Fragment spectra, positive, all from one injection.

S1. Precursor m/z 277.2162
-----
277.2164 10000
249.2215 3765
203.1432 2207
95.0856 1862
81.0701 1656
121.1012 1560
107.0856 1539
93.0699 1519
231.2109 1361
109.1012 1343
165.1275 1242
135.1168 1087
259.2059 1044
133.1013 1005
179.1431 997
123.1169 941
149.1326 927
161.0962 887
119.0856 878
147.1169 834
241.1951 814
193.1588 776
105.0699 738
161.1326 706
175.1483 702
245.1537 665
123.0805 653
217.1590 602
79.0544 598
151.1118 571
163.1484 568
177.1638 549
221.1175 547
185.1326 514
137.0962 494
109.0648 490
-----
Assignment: Fragments: 249.2215 C17H29O+, 203.1432 C14H19O+, 95.0856 C7H11+, 81.0701 C6H9+. Composition C18H29O2+; not identified further. RT = 10.8 min

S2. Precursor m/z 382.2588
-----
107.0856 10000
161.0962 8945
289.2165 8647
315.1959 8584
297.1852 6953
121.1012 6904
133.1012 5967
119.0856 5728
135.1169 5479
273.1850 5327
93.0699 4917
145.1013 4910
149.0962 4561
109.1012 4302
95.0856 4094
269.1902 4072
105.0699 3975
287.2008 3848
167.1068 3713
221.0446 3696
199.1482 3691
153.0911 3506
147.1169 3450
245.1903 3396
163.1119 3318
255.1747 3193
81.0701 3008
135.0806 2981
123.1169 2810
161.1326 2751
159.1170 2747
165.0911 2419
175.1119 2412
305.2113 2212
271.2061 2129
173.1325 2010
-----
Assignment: Peaks explained: 161.0962 C11H13O+, 107.0856 C8H11+. Ion C21H36NO5+, likely [M+NH4]+ of C21H32O5; structure open. RT = 10.8 min

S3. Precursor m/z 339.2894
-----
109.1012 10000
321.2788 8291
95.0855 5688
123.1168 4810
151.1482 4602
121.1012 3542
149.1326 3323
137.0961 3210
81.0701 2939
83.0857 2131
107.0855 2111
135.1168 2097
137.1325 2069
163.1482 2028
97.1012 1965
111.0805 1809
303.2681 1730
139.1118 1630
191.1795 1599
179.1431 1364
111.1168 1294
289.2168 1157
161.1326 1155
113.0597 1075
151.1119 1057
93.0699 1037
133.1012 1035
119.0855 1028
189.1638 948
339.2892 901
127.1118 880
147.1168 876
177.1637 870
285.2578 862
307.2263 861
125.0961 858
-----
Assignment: Main product ions: 321.2788 C21H37O2+, 109.1012 C8H13+. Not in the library, but it fragments like FA 18:2 offset by +58.0419 = +C3H6O. Formula C21H38O3, [M+H]+. The link is tentative. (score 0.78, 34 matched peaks). RT = 10.8 min

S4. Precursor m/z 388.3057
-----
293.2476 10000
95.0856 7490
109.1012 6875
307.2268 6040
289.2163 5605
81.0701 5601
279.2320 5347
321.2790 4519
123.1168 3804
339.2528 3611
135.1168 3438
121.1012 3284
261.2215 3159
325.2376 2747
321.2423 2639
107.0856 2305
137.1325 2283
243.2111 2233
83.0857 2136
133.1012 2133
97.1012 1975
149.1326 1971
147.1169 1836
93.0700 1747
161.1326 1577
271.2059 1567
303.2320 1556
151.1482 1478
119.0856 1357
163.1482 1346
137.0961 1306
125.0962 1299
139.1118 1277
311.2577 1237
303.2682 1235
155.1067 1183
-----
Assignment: Main product ions: 307.2268 C19H31O3+, 293.2476 C19H33O2+, 289.2163 C19H29O2+, 109.1012 C8H13+, 95.0856 C7H11+, 81.0701 C6H9+. Composition C21H42NO5+; not identified further. RT = 10.8 min

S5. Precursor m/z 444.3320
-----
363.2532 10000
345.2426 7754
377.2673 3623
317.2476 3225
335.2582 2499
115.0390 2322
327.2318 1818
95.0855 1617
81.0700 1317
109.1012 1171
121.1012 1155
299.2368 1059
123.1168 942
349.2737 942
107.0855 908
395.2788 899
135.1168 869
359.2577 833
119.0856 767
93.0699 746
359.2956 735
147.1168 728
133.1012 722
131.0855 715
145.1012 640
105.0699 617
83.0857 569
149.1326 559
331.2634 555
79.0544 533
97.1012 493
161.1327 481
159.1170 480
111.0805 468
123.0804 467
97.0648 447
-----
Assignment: Assigned ions: 363.2532 C22H35O4+, 345.2426 C22H33O3+. Ion C24H46NO6+, likely [M+NH4]+ of C24H42O6; structure open. RT = 10.8 min

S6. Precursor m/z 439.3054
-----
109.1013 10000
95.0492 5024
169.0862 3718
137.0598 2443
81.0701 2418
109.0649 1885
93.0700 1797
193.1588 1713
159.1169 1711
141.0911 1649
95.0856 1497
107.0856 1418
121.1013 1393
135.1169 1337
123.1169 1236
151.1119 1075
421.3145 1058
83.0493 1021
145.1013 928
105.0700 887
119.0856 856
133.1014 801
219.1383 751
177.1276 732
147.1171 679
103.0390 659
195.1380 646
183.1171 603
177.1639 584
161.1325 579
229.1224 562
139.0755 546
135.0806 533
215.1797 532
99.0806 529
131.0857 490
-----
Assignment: Fragments: 109.1013 C8H13+, 95.0492 C6H7O+. Ion C25H43O6+, likely [M+H]+ of C25H42O6; structure open. RT = 10.8 min

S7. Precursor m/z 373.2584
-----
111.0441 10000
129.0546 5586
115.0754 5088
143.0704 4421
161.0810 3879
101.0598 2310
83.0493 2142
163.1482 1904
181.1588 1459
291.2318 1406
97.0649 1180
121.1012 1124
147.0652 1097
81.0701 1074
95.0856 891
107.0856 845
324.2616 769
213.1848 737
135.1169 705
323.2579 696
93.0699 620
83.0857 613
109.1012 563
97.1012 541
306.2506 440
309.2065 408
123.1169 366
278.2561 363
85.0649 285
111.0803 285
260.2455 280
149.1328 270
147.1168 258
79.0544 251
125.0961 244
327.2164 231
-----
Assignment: Fragments: 161.0810 C7H13O4+, 143.0704 C7H11O3+, 129.0546 C6H9O3+, 115.0754 C6H11O2+, 111.0441 C6H7O2+, 101.0598 C5H9O2+. Ion C20H37O6+, likely [M+H]+ of C20H36O6; structure open. Likely class: Fatty Acyls. RT = 10.9 min

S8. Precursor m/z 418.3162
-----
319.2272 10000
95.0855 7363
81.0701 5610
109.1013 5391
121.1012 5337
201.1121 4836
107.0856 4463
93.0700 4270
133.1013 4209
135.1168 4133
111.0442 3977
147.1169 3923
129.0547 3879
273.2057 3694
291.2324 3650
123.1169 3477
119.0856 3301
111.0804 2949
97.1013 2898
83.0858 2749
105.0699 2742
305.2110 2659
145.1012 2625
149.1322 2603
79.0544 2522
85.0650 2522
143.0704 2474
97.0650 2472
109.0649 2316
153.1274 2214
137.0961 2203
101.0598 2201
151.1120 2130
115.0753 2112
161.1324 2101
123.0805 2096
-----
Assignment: Main product ions: 319.2272 C20H31O3+, 109.1013 C8H13+, 95.0855 C7H11+, 81.0701 C6H9+. Ion C22H44NO6+, likely [M+NH4]+ of C22H40O6; structure open. RT = 10.9 min

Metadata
Instrument: Q Exactive
Study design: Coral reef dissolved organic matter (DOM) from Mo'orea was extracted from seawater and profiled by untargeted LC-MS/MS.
Method: Q Exactive LC-MS/MS, PPL extract
Run type: standard
Project: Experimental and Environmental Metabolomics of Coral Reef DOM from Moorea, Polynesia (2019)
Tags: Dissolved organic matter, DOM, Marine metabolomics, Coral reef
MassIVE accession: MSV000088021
